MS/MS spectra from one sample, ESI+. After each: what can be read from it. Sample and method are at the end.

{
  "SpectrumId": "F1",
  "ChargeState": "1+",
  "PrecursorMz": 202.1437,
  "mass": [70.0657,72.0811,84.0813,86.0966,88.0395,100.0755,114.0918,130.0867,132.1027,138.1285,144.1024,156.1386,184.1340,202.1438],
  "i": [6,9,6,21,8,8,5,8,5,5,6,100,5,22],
  "label": ["C4H8N+","C4H10N+","C5H10N+","C5H12N+","C3H6NO2+","C5H10NO+","C6H12NO+","C6H12NO2+","C6H14NO2+","C9H16N+","C7H14NO2+","C9H18NO+","C10H18NO2+","C10H20NO3+ precursor"]
}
Likely formula C10H19NO3 ([M+H]+, ion C10H20NO3+). Likely class: Carboxylic acids and derivatives. RT = 0.5 min

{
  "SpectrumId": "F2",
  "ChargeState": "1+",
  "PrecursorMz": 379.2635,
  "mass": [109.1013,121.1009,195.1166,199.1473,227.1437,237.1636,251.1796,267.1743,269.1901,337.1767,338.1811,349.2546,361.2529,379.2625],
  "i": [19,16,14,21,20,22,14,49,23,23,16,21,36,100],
  "label": ["C8H13+","C9H13+","C15H15+","","C16H19O+","C18H21+","C19H23+","C19H23O+","C19H25O+","","","","C26H33O+","C26H35O2+ precursor"]
}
The ion is best explained as C26H35O2+. RT = 4.6 min

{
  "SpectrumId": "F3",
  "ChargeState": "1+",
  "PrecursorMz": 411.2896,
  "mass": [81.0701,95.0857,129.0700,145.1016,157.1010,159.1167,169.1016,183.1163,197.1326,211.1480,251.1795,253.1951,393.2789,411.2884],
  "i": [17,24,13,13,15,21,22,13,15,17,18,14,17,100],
  "label": ["","C7H11+","C10H9+","C11H13+","C12H13+","C12H15+","C13H13+","C14H15+","C15H17+","C16H19+","C19H23+","C19H25+","C27H37O2+","C27H39O3+ precursor"]
}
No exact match. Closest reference: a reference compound, CC(CCC(O)C(C)C(=O)O)C1CCC2C3C(O)CC4CC(O)CCC4(C)C3CCC12C ([M+H-2H2O]+ 415.3207), shifted by -4.0313 (-H4). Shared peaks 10, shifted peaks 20. That gives C27H39O3+. The scaffold is a hypothesis. RT = 4.5 min

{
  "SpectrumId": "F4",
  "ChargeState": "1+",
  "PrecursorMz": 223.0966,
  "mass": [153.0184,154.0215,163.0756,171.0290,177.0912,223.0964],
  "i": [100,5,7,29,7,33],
  "label": ["C7H5O4+","","C10H11O2+","","C11H13O2+","C12H15O4+ precursor"]
}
Likely formula C12H14O4 ([M+H]+, ion C12H15O4+). RT = 2.8 min.
Candidates for C12H14O4 [M+H]+, with the chance of each: 7-methyl-2-propyl-2,3-dihydropyrano[4,3-b]pyran-4,5-dione, CCCC1CC(=O)c2c(cc(C)oc2=O)O1 (0.22) | 4-hydroxy-6-methyl-3-[(E)-4-methylpent-2-enoyl]pyran-2-one, Cc1cc(O)c(C(=O)C=CC(C)C)c(=O)o1 (0.19) | 5,7-dihydroxy-2-propyl-2,3-dihydrochromen-4-one, CCCC1CC(=O)c2c(O)cc(O)cc2O1 (0.07) | 3-hex-2-enoyl-4-hydroxy-6-methylpyran-2-one, CCCC=CC(=O)c1c(O)cc(C)oc1=O (0.04) | Cc1cc2c(c(=O)o1)C(=O)CC(C(C)C)O2 (0.03) | not listed (0.45)

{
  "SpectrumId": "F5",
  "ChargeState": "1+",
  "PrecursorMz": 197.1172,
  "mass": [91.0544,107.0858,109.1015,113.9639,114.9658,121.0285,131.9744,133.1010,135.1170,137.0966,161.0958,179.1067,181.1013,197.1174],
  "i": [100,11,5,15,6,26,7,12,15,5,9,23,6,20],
  "label": ["C7H7+","C8H11+","C8H13+","","","","","C10H13+","C10H15+","C9H13O+","C11H13O+","C11H15O2+","","C11H17O3+ precursor"]
}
Ion formula C11H17O3+; adduct and structure open. RT = 3.0 min

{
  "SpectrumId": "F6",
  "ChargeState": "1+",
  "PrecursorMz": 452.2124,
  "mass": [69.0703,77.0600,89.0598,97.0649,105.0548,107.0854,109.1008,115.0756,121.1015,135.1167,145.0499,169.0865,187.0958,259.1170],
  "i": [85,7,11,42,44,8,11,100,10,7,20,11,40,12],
  "label": ["C5H9+","C3H9O2+","C4H9O2+","C6H9O+","C4H9O3+","C8H11+","C8H13+","C6H11O2+","C9H13+","C10H15+","C6H9O4+","C9H13O3+","C9H15O4+","C12H19O6+"]
}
Likely formula C19H30O11 ([M+NH4]+, ion C19H34NO11+). Likely class: Carboxylic acids and derivatives. RT = 5.0 min

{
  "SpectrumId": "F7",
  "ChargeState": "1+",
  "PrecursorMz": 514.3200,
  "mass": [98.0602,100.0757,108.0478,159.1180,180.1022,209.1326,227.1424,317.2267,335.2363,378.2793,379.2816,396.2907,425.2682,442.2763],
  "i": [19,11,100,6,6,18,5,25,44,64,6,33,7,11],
  "label": ["C5H8NO+","C5H10NO+","C3H10NOS+","C12H15+","C10H14NO2+","C16H17+","C16H19O+","C24H29+","C24H31O+","C26H36NO+","","C26H38NO2+","","C27H40NO2S+"]
}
Likely formula C27H47NO6S ([M+H]+, ion C27H48NO6S+). Likely class: Steroids and steroid derivatives. RT = 3.5 min.
Candidates for C27H47NO6S [M+H]+, with the chance of each: CC(CCC(=O)NCCS(C)=O)C1CCC2C3C(O)C(O)C4CC(O)CCC4(C)C3CC(O)C12C (in silico) (0.12) | not listed (0.88)

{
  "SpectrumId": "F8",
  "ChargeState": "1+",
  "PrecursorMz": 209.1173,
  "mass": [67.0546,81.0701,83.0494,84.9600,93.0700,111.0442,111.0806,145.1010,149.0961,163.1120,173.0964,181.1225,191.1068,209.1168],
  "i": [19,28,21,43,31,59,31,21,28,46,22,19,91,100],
  "label": ["C5H7+","C6H9+","C5H7O+","","C7H9+","C6H7O2+","C7H11O+","","C10H13O+","C11H15O+","C12H13O+","","C12H15O2+","C12H17O3+ precursor"]
}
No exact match. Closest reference: 5-(6-Methyl-6-hydroxyheptyl)furan-2(5H)-one, CC(C)(O)CCCCCC1C=CC(=O)O1 ([M+H-H2O]+ 195.1380), shifted by +13.9793 (+O -H2). 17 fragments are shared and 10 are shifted. Ion formula C12H17O3+. The link is tentative. RT = 3.5 min

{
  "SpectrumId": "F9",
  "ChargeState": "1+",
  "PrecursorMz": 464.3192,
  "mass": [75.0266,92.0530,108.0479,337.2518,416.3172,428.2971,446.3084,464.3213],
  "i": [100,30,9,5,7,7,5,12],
  "label": ["C3H7S+","C3H10NS+","","C24H33O+","","C27H42NOS+","C27H44NO2S+","C27H46NO3S+ precursor"]
}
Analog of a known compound (CSCCNC1CCC2(C)C(C1)CC(O)C1C2CC(O)C2(C)C(C(C)CCC(=O)O)CCC12); mass difference -18.0106, -H2O. 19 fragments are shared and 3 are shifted. Ion formula C27H46NO3S+. The link is tentative. RT = 4.9 min

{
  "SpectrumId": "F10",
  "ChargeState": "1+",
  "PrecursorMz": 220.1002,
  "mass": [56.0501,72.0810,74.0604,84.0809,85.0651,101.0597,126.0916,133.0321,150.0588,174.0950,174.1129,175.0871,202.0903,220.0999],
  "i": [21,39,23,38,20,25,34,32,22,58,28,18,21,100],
  "label": ["C3H6N+","C4H10N+","C3H8NO+","C5H10N+","C5H9O+","C5H9O2+","C7H12NO+","C5H9O2S+","C5H12NO2S+","C8H16NOS+","C8H16NO3+","","C9H16NO2S+","C9H18NO3S+ precursor"]
}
Likely formula C9H17NO3S ([M+H]+, ion C9H18NO3S+). Likely class: Carboxylic acids and derivatives. RT = 0.4 min

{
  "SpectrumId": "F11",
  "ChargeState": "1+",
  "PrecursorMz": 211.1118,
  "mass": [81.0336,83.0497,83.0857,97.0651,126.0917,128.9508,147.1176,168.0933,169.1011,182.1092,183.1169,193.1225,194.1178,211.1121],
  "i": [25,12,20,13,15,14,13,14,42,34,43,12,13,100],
  "label": ["C5H5O+","C5H7O+","","C6H9O+","","","","C13H12+•","C13H13+","C14H14+•","C14H15+","","","C15H15O+ precursor"]
}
Ion formula C15H15O+; adduct and structure open. RT = 2.8 min

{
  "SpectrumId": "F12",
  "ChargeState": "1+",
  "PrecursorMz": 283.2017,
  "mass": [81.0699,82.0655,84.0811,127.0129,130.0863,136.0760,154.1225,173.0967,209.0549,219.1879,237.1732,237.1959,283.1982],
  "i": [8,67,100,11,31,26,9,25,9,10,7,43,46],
  "label": ["C6H9+","C5H8N+","C5H10N+","","C6H12NO2+","C8H10NO+","C9H16NO+","C12H13O+","","","","C14H25N2O+",""]
}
Ion formula C15H27N2O3+; adduct and structure open. Likely class: Carboxylic acids and derivatives. RT = 2.6 min

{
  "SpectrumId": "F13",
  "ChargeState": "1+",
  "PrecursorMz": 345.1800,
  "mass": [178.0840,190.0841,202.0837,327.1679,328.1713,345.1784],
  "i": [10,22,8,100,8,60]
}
No confident match or formula. RT = 3.4 min

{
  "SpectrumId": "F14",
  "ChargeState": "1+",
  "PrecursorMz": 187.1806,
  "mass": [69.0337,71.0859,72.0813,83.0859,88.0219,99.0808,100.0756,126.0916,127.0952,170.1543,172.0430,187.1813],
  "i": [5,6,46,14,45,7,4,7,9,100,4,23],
  "label": ["C4H5O+","C5H11+","C4H10N+","C6H11+","","C6H11O+","C5H10NO+","","","C10H20NO+","","C10H23N2O+ precursor"]
}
Likely formula C10H22N2O ([M+H]+, ion C10H23N2O+). Likely class: Carboximidic acids and derivatives. RT = 1.7 min.
Candidates for C10H22N2O [M+H]+, with the chance of each: N-(4-aminobutyl)-2,3-dimethylbutanamide, CC(C)C(C)C(=O)NCCCCN (0.08) | N-(4-aminobutyl)-3-methylpentanamide, CCC(C)CC(=O)NCCCCN (in silico) (0.06) | putrescine-C6:0, CCCCCC(=O)NCCCCN (in silico) (0.03) | not listed (0.83)

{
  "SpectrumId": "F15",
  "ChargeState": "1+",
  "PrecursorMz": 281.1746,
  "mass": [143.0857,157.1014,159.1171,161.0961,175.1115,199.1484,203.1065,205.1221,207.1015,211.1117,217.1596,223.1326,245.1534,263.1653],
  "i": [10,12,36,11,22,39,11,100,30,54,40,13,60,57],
  "label": ["C11H11+","","C12H15+","C11H13O+","C12H15O+","C15H19+","C13H15O2+","C13H17O2+","C12H15O3+","C15H15O+","C15H21O+","C13H19O3+","C16H21O2+","C16H23O3+"]
}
Likely formula C16H24O4 ([M+H]+, ion C16H25O4+). RT = 2.8 min.
Candidates for C16H24O4 [M+H]+, with the chance of each: CC1CCCC=CC2CC(O)CC2C(O)C=CC(=O)O1 (0.11) | CC1CCC2C(C)C(=O)OC34CC23C1CCC(C)(O)O4 (0.11) | not listed (0.78)

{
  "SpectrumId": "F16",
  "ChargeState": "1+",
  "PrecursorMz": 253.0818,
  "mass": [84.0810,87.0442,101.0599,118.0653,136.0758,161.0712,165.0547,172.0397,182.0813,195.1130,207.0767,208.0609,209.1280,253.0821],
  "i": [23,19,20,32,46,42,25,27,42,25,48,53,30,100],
  "label": ["C5H10N+","C4H7O2+","C5H9O2+","C8H8N+","C8H10NO+","C9H9N2O+","C9H9O3+","C10H6NO2+","C9H12NO3+","","C10H11N2O3+","C10H10NO4+","","C11H13N2O5+ precursor"]
}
Likely formula C11H12N2O5 ([M+H]+, ion C11H13N2O5+). RT = 0.4 min.
Candidates for C11H12N2O5 [M+H]+, with the chance of each: NC(=O)C(=O)NC(Cc1ccc(O)cc1)C(=O)O (in silico) (0.13) | not listed (0.87)

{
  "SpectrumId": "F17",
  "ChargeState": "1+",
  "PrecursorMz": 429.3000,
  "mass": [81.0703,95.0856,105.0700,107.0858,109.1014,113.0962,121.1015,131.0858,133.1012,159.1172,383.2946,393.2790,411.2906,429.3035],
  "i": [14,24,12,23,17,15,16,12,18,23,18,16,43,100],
  "label": ["C6H9+","C7H11+","C8H9+","C8H11+","C8H13+","","C9H13+","C10H11+","C10H13+","C12H15+","C26H39O2+","C27H37O2+","C27H39O3+","C27H41O4+ precursor"]
}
Level 3: related to the [M+H-H2O]+ ion of Asiatic Acid, CC1CCC2(C(=O)O)CCC3(C)C(=CCC4C5(C)CC(O)C(O)C(C)(CO)C5CCC43C)C2C1C, with -C3H6 (-42.0470 Da). 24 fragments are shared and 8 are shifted. Ion formula C27H41O4+. The link is tentative. RT = 5.0 min

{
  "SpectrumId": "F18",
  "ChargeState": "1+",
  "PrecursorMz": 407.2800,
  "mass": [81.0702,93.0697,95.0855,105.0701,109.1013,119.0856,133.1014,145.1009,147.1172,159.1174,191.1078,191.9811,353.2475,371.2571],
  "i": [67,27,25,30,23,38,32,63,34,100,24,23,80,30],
  "label": ["C6H9+","C7H9+","C7H11+","C8H9+","C8H13+","C9H11+","C10H13+","C11H13+","C11H15+","C12H15+","C12H15O2+","","C24H33O2+","C24H35O3+"]
}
Ion formula C24H39O5+; adduct and structure open. Likely class: Steroids and steroid derivatives. RT = 3.7 min

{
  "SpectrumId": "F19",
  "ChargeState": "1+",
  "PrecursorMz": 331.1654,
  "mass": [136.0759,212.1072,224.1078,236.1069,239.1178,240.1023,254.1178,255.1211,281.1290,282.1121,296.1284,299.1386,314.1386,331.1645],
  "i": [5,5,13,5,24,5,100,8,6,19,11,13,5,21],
  "label": ["C8H10NO+","C14H14NO+","C15H14NO+","C16H14NO+","C15H15N2O+","C15H14NO2+","C16H16NO2+","","C17H17N2O2+","C17H16NO3+","C18H18NO3+","C17H19N2O3+","C18H20NO4+","C18H23N2O4+ precursor"]
}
Likely formula C18H22N2O4 ([M+H]+, ion C18H23N2O4+). RT = 2.4 min

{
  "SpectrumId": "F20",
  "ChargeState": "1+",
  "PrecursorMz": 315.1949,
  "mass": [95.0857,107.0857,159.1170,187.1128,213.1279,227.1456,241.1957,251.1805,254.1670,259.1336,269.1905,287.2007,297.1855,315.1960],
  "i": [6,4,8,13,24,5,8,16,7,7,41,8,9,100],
  "label": ["C7H11+","C8H11+","C12H15+","C13H15O+","C15H17O+","","C18H25+","C19H23+","","C16H19O3+","C19H25O+","","C20H25O2+","C20H27O3+ precursor"]
}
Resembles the [M+H]+ spectrum of 7-oxo-13-epi-pimara-8,15-dien-18-oic acid (C=CC1(C)CCC2=C(C1)C(=O)CC1C(C)(C(=O)O)CCCC21C, m/z 317.2111); the precursor differs by -H2. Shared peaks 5, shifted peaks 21. So [M+H]+ of C20H26O3. Suggests two fewer hydrogens (one more ring or double bond). The scaffold is a hypothesis. RT = 5.0 min

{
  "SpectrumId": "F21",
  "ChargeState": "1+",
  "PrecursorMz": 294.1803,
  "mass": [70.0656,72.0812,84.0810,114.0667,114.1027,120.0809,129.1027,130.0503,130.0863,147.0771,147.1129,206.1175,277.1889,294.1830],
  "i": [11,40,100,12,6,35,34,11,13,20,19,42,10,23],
  "label": ["C4H8N+","C4H10N+","C5H10N+","C4H8N3O+","C5H12N3+","C8H10N+","C6H13N2O+","C5H8NO3+","C6H12NO2+","C5H11N2O3+","C6H15N2O2+","C12H16NO2+","","C15H24N3O3+ precursor"]
}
Ion formula C15H24N3O3+; adduct and structure open. Likely class: Carboxylic acids and derivatives. RT = 0.4 min

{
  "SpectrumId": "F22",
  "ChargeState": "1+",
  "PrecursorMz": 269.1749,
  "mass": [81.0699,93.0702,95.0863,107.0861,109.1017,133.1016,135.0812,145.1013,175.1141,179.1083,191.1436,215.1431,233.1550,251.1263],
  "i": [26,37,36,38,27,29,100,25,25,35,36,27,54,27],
  "label": ["C6H9+","C7H9+","C7H11+","C8H11+","C8H13+","C10H13+","C9H11O+","C11H13+","","","C13H19O+","C15H19O+","",""]
}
Ion formula C15H25O4+; adduct and structure open. RT = 2.4 min.
Candidates for C15H24O4 [M+H]+, with the chance of each: CC1CCC2C(C)COC3OC4(C)CCC1C32OO4 (0.13) | Deoxydihydro-artemisinin, CC1CCC2C(C)C(O)OC3OC4(C)CCC1C32O4 (0.06) | CC1CCC2C(C)(C)OC3OC4(C)CCC1C32OO4 (0.06) | CC1COC2OC3(C)OC24C1CCC(C)C4CC3O (0.04) | not listed (0.71)

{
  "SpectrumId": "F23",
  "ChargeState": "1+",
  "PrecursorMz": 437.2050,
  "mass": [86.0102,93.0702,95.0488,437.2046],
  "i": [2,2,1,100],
  "label": ["","C7H9+","C6H7O+","C23H30N2NaO5+ precursor"]
}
Likely formula C23H30N2O5 ([M+Na]+, ion C23H30N2NaO5+). Likely class: Phenols. This ion alone may not settle the call. RT = 3.3 min

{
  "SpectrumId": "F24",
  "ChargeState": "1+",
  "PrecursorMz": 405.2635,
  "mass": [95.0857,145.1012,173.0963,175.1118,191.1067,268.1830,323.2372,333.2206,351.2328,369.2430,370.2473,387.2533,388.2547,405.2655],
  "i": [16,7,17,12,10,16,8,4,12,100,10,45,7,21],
  "label": ["C7H11+","C11H13+","C12H13O+","C12H15O+","C12H15O2+","C19H24O+•","C23H31O+","C24H29O+","C24H31O2+","C24H33O3+","","C24H35O4+","","C24H37O5+ precursor"]
}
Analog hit: 3alpha,6beta,7beta,12alpha-Tetrahydroxy-5beta-cholan-24-oic Acid | CC(CCC(=O)O)C1CCC2C3C(O)C(O)C4CC(O)CCC4(C)C3CC(O)C12C | [M+H-2H2O]+ | delta +15.9949 | +O. 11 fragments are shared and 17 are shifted. Ion formula C24H37O5+. The formula is firmer than the structure. RT = 4.2 min

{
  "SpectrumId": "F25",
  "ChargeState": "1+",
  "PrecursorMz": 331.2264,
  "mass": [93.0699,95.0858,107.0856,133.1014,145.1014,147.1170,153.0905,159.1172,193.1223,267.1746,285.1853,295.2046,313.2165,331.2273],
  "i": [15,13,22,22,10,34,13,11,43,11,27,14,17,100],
  "label": ["C7H9+","C7H11+","C8H11+","C10H13+","C11H13+","C11H15+","C9H13O2+","C12H15+","C12H17O2+","C19H23O+","","","C21H29O2+","C21H31O3+ precursor"]
}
Level 3: related to the [M+H]+ ion of (5alpha)-Estrane-3,17-dione, CC12CCC3C4CCC(=O)CC4CCC3C1CCC2=O, with +C3H4O (+56.0262 Da). 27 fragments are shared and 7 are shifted. Ion C21H31O3+, neutral C21H30O3. The formula is firmer than the structure. RT = 4.5 min

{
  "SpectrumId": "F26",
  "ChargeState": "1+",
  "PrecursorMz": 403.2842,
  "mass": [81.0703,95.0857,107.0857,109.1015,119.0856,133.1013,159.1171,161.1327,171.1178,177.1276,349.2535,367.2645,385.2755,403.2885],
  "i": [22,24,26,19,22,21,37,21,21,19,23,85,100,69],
  "label": ["C6H9+","C7H11+","C8H11+","C8H13+","C9H11+","C10H13+","C12H15+","C12H17+","C13H15+","C12H17O+","C25H33O+","C25H35O2+","C25H37O3+","C25H39O4+ precursor"]
}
Level 3: related to the [M+H]+ ion of a known compound, CC(CCC(=O)O)C1CCC2C3C(=O)CC4CC(=O)CCC4(C)C3CCC12C, with +CH2 (+14.0157 Da). (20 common, 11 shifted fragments) So [M+H]+ of C25H38O4. The formula is firmer than the structure. RT = 4.6 min

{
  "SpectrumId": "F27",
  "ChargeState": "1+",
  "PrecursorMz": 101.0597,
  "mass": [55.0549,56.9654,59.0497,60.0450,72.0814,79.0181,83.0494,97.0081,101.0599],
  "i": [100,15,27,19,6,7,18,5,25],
  "label": ["C4H7+","","C3H7O+","","","","C5H7O+","","C5H9O2+ precursor"]
}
Ion formula C5H9O2+; adduct and structure open. Likely class: Lactones. May be an in-source fragment. RT = 2.6 min

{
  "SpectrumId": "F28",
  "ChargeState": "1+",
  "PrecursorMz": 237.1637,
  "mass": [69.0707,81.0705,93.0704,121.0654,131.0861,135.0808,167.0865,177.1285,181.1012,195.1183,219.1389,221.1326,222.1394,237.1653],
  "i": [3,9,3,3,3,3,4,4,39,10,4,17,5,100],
  "label": ["C5H9+","C6H9+","C7H9+","","C10H11+","","C13H11+","","C14H13+","","","C17H17+","","C18H21+ precursor"]
}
Ion formula C18H21+; adduct and structure open. RT = 4.6 min

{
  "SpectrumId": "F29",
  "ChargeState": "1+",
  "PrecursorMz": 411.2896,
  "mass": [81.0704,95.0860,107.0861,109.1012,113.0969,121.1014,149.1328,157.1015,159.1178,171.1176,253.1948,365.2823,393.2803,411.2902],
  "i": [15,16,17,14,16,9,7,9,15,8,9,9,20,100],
  "label": ["C6H9+","C7H11+","C8H11+","C8H13+","","C9H13+","C11H17+","C12H13+","C12H15+","C13H15+","","","C27H37O2+","C27H39O3+ precursor"]
}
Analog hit: terpestacin | CC1=CCC2(C)C(=O)C(O)=C(C(C)CO)C2CC=C(C)C(O)CCC(C)=CCC1 | [M+H-H2O]+ | delta +26.0157 | +C2H2. (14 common, 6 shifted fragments) Ion formula C27H39O3+. Treat the relationship as a lead only. RT = 5.0 min

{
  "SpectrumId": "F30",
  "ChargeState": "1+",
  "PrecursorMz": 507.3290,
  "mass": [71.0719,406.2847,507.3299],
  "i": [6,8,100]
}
Likely formula C27H48O7 ([M+Na]+, ion C27H48NaO7+). Likely class: Steroids and steroid derivatives. This ion alone may not settle the call. RT = 3.3 min

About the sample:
Sample origin: Rattus norvegicus
MS platform: Q Exactive
Preparation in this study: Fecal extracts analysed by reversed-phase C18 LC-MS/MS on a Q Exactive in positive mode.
Treatment: control diet
Setting: chronic disruption of rhythms
Material: feces
Project: ONR Primary - Rat - fecal
Keywords: ONR, Stool, metabolomics, sleep, GNPS
Accession: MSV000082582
